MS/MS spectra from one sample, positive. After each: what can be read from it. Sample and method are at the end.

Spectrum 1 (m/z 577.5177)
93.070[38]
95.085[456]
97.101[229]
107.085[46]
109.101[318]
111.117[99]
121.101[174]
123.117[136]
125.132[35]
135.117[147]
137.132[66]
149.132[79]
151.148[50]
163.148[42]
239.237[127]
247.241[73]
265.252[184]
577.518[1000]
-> Composition C37H69O4+; not identified further. Likely class: Glycerolipids. RT = 72.3 min.
Assigned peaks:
- 93.070 C7H9+
- 95.085 C7H11+
- 97.101 C7H13+
- 107.085 C8H11+
- 109.101 C8H13+
- 111.117 C8H15+
- 121.101 C9H13+
- 123.117 C9H15+
- 125.132 C9H17+
- 135.117 C10H15+
- 137.132 C10H17+
- 149.132 C11H17+
- 151.148 C11H19+
- 163.148 C12H19+
- 239.237 C16H31O+
- 247.241 C18H31+
- 265.252 C18H33O+
- 577.518 C37H69O4+ precursor

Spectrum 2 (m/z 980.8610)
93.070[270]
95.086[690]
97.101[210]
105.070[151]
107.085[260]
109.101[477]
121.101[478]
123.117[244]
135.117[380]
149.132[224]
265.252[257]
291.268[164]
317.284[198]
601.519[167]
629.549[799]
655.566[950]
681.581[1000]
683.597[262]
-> triacylglycerol; TG 60:6; C63H110O6; [M+NH4]+. Only the total of carbons and double bonds is known. RT = 71.8 min.
Assigned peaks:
- 93.070 C7H9+
- 95.086 C7H11+
- 97.101 C7H13+
- 105.070 C8H9+
- 107.085 C8H11+
- 109.101 C8H13+
- 121.101 C9H13+
- 123.117 C9H15+
- 135.117 C10H15+
- 149.132 C11H17+
- 265.252 C18H33O+
- 291.268 C20H35O+
- 317.284 C22H37O+
- 601.519 C39H69O4+
- 629.549 C41H73O4+
- 655.566 C43H75O4+
- 681.581 C45H77O4+
- 683.597 C45H79O4+

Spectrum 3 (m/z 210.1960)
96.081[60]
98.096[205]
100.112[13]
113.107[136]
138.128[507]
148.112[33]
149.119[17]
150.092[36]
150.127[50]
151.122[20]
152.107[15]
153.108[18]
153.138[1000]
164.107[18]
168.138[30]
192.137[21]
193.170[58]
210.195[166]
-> Ion C12H24N3+, likely [M+H]+ of C12H23N3; structure open. RT = 73.7 min.
Assigned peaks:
- 96.081 C6H10N+
- 98.096 C6H12N+
- 113.107 C6H13N2+ (C6H11N lost)
- 138.128 C9H16N+ (C3H8N2 lost)
- 150.127 C10H16N+ (C2H8N2 lost)
- 153.138 C9H17N2+ (C3H7N lost)
- 193.170 C12H21N2+ (NH3 lost)
- 210.195 C12H24N3+ precursor

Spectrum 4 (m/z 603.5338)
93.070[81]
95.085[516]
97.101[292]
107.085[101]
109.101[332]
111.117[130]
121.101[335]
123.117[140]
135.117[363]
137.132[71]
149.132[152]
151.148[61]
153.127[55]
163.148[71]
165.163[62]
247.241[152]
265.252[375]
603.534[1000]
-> Ion C39H71O4+, likely [M+H-H2O]+ of C39H72O5; structure open. Likely class: Glycerolipids. RT = 72.5 min.
Assigned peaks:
- 93.070 C7H9+
- 95.085 C7H11+
- 97.101 C7H13+
- 107.085 C8H11+
- 109.101 C8H13+
- 111.117 C8H15+
- 121.101 C9H13+
- 123.117 C9H15+
- 135.117 C10H15+
- 137.132 C10H17+
- 149.132 C11H17+
- 151.148 C11H19+
- 153.127 C10H17O+
- 163.148 C12H19+
- 165.163 C12H21+
- 247.241 C18H31+
- 265.252 C18H33O+
- 603.534 C39H71O4+ precursor

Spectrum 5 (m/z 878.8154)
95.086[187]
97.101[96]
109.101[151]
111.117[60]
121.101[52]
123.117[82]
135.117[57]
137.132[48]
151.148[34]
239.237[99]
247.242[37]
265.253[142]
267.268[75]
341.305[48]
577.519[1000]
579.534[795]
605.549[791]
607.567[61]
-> triacylglycerol; TG 52:1; C55H104O6; [M+NH4]+. RT = 72.3 min.
Assigned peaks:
- 95.086 C7H11+
- 97.101 C7H13+
- 109.101 C8H13+
- 111.117 C8H15+
- 121.101 C9H13+
- 123.117 C9H15+
- 135.117 C10H15+
- 137.132 C10H17+
- 239.237 C16H31O+
- 265.253 C18H33O+
- 267.268 C18H35O+
- 341.305 C21H41O3+
- 577.519 C37H69O4+
- 579.534 C37H71O4+
- 605.549 C39H73O4+
- 607.567 C39H75O4+

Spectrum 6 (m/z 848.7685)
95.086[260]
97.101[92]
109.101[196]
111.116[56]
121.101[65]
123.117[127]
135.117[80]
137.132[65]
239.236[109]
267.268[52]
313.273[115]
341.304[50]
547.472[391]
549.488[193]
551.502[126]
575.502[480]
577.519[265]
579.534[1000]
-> Lipid: TG 50:2 (C53H98O6, [M+NH4]+). RT = 71.2 min.
Assigned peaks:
- 95.086 C7H11+
- 97.101 C7H13+
- 109.101 C8H13+
- 111.116 C8H15+
- 121.101 C9H13+
- 123.117 C9H15+
- 135.117 C10H15+
- 137.132 C10H17+
- 239.236 C16H31O+
- 267.268 C18H35O+
- 313.273 C19H37O3+
- 341.304 C21H41O3+
- 547.472 C35H63O4+
- 549.488 C35H65O4+
- 551.502 C35H67O4+
- 575.502 C37H67O4+
- 577.519 C37H69O4+
- 579.534 C37H71O4+

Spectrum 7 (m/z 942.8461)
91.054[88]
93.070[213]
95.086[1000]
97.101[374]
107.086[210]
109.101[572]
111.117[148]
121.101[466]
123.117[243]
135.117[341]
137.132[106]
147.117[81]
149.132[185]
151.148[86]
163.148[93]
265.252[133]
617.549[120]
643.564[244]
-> [M+NH4]+ of TG 57:4, C60H108O6 (rule-based lipid annotation). Only the total of carbons and double bonds is known. RT = 72.0 min.
Assigned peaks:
- 91.054 C7H7+
- 93.070 C7H9+
- 95.086 C7H11+
- 97.101 C7H13+
- 107.086 C8H11+
- 109.101 C8H13+
- 111.117 C8H15+
- 121.101 C9H13+
- 123.117 C9H15+
- 135.117 C10H15+
- 137.132 C10H17+
- 147.117 C11H15+
- 149.132 C11H17+
- 151.148 C11H19+
- 163.148 C12H19+
- 265.252 C18H33O+
- 617.549 C40H73O4+
- 643.564 C42H75O4+

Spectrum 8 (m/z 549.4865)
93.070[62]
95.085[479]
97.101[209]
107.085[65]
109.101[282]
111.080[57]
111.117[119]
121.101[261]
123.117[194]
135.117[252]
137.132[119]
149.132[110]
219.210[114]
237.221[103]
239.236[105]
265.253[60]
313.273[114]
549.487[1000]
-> Ion C35H65O4+, likely [M+H-H2O]+ of C35H66O5; structure open. Likely class: Glycerolipids. RT = 71.9 min.
Assigned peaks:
- 93.070 C7H9+
- 95.085 C7H11+
- 97.101 C7H13+
- 107.085 C8H11+
- 109.101 C8H13+
- 111.080 C7H11O+
- 111.117 C8H15+
- 121.101 C9H13+
- 123.117 C9H15+
- 135.117 C10H15+
- 137.132 C10H17+
- 149.132 C11H17+
- 219.210 C16H27+
- 237.221 C16H29O+
- 239.236 C16H31O+
- 265.253 C18H33O+
- 313.273 C19H37O3+
- 549.487 C35H65O4+ precursor

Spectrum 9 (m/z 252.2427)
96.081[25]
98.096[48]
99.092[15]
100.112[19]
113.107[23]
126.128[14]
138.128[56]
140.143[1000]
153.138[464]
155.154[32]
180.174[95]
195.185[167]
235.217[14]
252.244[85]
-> Ion C15H30N3+, likely [M+H]+ of C15H29N3; structure open. RT = 72.9 min.
Assigned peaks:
- 98.096 C6H12N+
- 138.128 C9H16N+
- 140.143 C9H18N+
- 153.138 C9H17N2+ (C6H13N lost)
- 180.174 C12H22N+ (C3H8N2 lost)
- 195.185 C12H23N2+ (C3H7N lost)
- 252.244 C15H30N3+ precursor

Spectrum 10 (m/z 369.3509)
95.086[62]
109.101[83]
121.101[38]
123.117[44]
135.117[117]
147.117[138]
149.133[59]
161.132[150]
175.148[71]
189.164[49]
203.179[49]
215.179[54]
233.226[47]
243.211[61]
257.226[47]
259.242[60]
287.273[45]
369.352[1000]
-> Composition C27H45+; not identified further. Likely class: Steroids and steroid derivatives. RT = 71.9 min.
Assigned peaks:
- 95.086 C7H11+
- 109.101 C8H13+
- 121.101 C9H13+
- 123.117 C9H15+
- 135.117 C10H15+
- 147.117 C11H15+
- 149.133 C11H17+
- 161.132 C12H17+
- 175.148 C13H19+
- 189.164 C14H21+
- 203.179 C15H23+
- 215.179 C16H23+
- 233.226 C17H29+
- 243.211 C18H27+
- 257.226 C19H29+
- 259.242 C19H31+
- 287.273 C21H35+ (C6H10 lost)
- 369.352 C27H45+ precursor

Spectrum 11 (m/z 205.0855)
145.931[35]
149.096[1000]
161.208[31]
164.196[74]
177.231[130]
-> Composition C12H13O3+; not identified further. RT = 73.1 min.
Ranked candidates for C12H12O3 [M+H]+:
- 4-ethyl-7-methoxycoumarin, CCc1cc(=O)oc2cc(OC)ccc12: 10%
- not listed: 90%
Assigned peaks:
- 149.096 C10H13O+ (C2O2 lost)

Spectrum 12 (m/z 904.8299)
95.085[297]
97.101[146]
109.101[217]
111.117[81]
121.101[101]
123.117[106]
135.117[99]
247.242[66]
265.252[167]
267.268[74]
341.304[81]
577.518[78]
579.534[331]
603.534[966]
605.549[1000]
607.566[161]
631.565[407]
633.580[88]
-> [M+NH4]+ of TG 54:2, C57H106O6 (rule-based lipid annotation). Only the total of carbons and double bonds is known. RT = 72.4 min.
Assigned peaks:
- 95.085 C7H11+
- 97.101 C7H13+
- 109.101 C8H13+
- 111.117 C8H15+
- 121.101 C9H13+
- 123.117 C9H15+
- 135.117 C10H15+
- 247.242 C18H31+
- 265.252 C18H33O+
- 267.268 C18H35O+
- 341.304 C21H41O3+
- 577.518 C37H69O4+
- 579.534 C37H71O4+
- 603.534 C39H71O4+
- 605.549 C39H73O4+
- 607.566 C39H75O4+
- 631.565 C41H75O4+
- 633.580 C41H77O4+

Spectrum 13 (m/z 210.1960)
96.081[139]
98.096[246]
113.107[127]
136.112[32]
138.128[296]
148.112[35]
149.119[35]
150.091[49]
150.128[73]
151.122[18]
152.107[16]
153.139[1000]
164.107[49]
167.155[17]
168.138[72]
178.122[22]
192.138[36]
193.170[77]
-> Ion C12H24N3+, likely [M+H]+ of C12H23N3; structure open. RT = 72.7 min.
Assigned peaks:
- 96.081 C6H10N+
- 98.096 C6H12N+
- 113.107 C6H13N2+ (C6H11N lost)
- 138.128 C9H16N+ (C3H8N2 lost)
- 150.128 C10H16N+ (C2H8N2 lost)
- 153.139 C9H17N2+ (C3H7N lost)
- 193.170 C12H21N2+ (NH3 lost)

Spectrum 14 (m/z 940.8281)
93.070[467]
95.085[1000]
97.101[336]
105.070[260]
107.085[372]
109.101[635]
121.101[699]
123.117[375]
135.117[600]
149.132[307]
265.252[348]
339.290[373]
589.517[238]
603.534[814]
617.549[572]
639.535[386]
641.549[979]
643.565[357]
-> Level 3: TG 57:5 | C60H106O6 | [M+NH4]+. RT = 71.7 min.
Assigned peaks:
- 93.070 C7H9+
- 95.085 C7H11+
- 97.101 C7H13+
- 105.070 C8H9+
- 107.085 C8H11+
- 109.101 C8H13+
- 121.101 C9H13+
- 123.117 C9H15+
- 135.117 C10H15+
- 149.132 C11H17+
- 265.252 C18H33O+
- 339.290 C21H39O3+
- 589.517 C38H69O4+
- 603.534 C39H71O4+
- 617.549 C40H73O4+
- 639.535 C42H71O4+
- 641.549 C42H73O4+
- 643.565 C42H75O4+

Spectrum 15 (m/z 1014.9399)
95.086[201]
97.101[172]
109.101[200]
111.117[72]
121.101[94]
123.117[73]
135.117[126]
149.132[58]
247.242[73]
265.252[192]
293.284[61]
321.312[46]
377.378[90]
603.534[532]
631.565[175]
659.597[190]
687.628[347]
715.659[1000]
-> triacylglycerol; TG 62:3; C65H120O6; [M+NH4]+. RT = 73.7 min.
Assigned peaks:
- 95.086 C7H11+
- 97.101 C7H13+
- 109.101 C8H13+
- 111.117 C8H15+
- 121.101 C9H13+
- 123.117 C9H15+
- 135.117 C10H15+
- 149.132 C11H17+
- 247.242 C18H31+
- 265.252 C18H33O+
- 293.284 C20H37O+
- 377.378 C26H49O+
- 603.534 C39H71O4+
- 631.565 C41H75O4+
- 659.597 C43H79O4+
- 687.628 C45H83O4+
- 715.659 C47H87O4+

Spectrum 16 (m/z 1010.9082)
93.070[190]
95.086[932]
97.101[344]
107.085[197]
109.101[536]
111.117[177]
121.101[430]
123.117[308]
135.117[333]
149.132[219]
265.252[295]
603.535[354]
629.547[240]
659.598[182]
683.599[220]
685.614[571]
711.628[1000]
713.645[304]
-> [M+NH4]+ of TG 62:5, C65H116O6 (rule-based lipid annotation). RT = 72.9 min.
Assigned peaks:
- 93.070 C7H9+
- 95.086 C7H11+
- 97.101 C7H13+
- 107.085 C8H11+
- 109.101 C8H13+
- 111.117 C8H15+
- 121.101 C9H13+
- 123.117 C9H15+
- 135.117 C10H15+
- 149.132 C11H17+
- 265.252 C18H33O+
- 603.535 C39H71O4+
- 629.547 C41H73O4+
- 659.598 C43H79O4+
- 683.599 C45H79O4+
- 685.614 C45H81O4+
- 711.628 C47H83O4+
- 713.645 C47H85O4+

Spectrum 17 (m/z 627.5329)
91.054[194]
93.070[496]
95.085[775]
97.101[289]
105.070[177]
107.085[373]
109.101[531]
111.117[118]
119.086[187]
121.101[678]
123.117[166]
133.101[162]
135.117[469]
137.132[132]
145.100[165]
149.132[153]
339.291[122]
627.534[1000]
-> Ion C41H71O4+, likely [M+H-H2O]+ of C41H72O5; structure open. Likely class: Glycerolipids. RT = 71.3 min.
Assigned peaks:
- 91.054 C7H7+
- 93.070 C7H9+
- 95.085 C7H11+
- 97.101 C7H13+
- 105.070 C8H9+
- 107.085 C8H11+
- 109.101 C8H13+
- 111.117 C8H15+
- 119.086 C9H11+
- 121.101 C9H13+
- 123.117 C9H15+
- 133.101 C10H13+
- 135.117 C10H15+
- 137.132 C10H17+
- 145.100 C11H13+
- 149.132 C11H17+
- 627.534 C41H71O4+ precursor

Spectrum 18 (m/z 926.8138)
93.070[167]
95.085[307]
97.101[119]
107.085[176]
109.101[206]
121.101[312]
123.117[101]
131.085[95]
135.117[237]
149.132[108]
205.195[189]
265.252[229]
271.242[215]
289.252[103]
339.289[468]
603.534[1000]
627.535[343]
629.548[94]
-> triacylglycerol; TG 56:5; C59H104O6; [M+NH4]+. Sum composition; the individual chains are not resolved. RT = 71.4 min.
Assigned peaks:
- 93.070 C7H9+
- 95.085 C7H11+
- 97.101 C7H13+
- 107.085 C8H11+
- 109.101 C8H13+
- 121.101 C9H13+
- 123.117 C9H15+
- 131.085 C10H11+
- 135.117 C10H15+
- 149.132 C11H17+
- 205.195 C15H25+
- 265.252 C18H33O+
- 271.242 C20H31+
- 289.252 C20H33O+
- 339.289 C21H39O3+
- 603.534 C39H71O4+
- 627.535 C41H71O4+
- 629.548 C41H73O4+

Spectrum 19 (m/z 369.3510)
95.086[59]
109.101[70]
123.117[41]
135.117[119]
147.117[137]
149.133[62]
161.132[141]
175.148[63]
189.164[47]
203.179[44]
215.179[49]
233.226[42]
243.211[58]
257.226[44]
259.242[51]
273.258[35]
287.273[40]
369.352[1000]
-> Composition C27H45+; not identified further. RT = 73.0 min.
Assigned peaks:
- 95.086 C7H11+
- 109.101 C8H13+
- 123.117 C9H15+
- 135.117 C10H15+
- 147.117 C11H15+
- 149.133 C11H17+
- 161.132 C12H17+
- 175.148 C13H19+
- 189.164 C14H21+
- 203.179 C15H23+
- 215.179 C16H23+
- 233.226 C17H29+
- 243.211 C18H27+
- 257.226 C19H29+
- 259.242 C19H31+
- 273.258 C20H33+ (C7H12 lost)
- 287.273 C21H35+ (C6H10 lost)
- 369.352 C27H45+ precursor

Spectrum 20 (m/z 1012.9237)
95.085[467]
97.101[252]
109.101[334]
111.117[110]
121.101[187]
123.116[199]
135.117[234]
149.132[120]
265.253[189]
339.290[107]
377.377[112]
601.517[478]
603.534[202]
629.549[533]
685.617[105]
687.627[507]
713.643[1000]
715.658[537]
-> [M+NH4]+ of TG 62:4, C65H118O6 (rule-based lipid annotation). Sum composition; the individual chains are not resolved. RT = 73.5 min.
Assigned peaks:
- 95.085 C7H11+
- 97.101 C7H13+
- 109.101 C8H13+
- 111.117 C8H15+
- 121.101 C9H13+
- 123.116 C9H15+
- 135.117 C10H15+
- 149.132 C11H17+
- 265.253 C18H33O+
- 339.290 C21H39O3+
- 377.377 C26H49O+
- 601.517 C39H69O4+
- 603.534 C39H71O4+
- 629.549 C41H73O4+
- 687.627 C45H83O4+
- 713.643 C47H85O4+
- 715.658 C47H87O4+

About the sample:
Source: Homo sapiens
Acquired on: LTQ Orbitrap Velos
Study design: Lipidomics of primary human airway epithelial cells infected with icMERS-CoV or mock-infected, sampled over a 0-48 h time course. The study asks how the host lipid profile changes during coronavirus infection.
Preparation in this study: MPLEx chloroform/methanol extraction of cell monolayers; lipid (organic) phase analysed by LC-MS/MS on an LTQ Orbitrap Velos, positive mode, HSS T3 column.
Sample: treatment: icMERS-CoV infection; method: lipidomics LC-MS/MS positive mode, HSS T3 column, LTQ Orbitrap Velos; material: primary human airway epithelial cells; time: 48 h
Data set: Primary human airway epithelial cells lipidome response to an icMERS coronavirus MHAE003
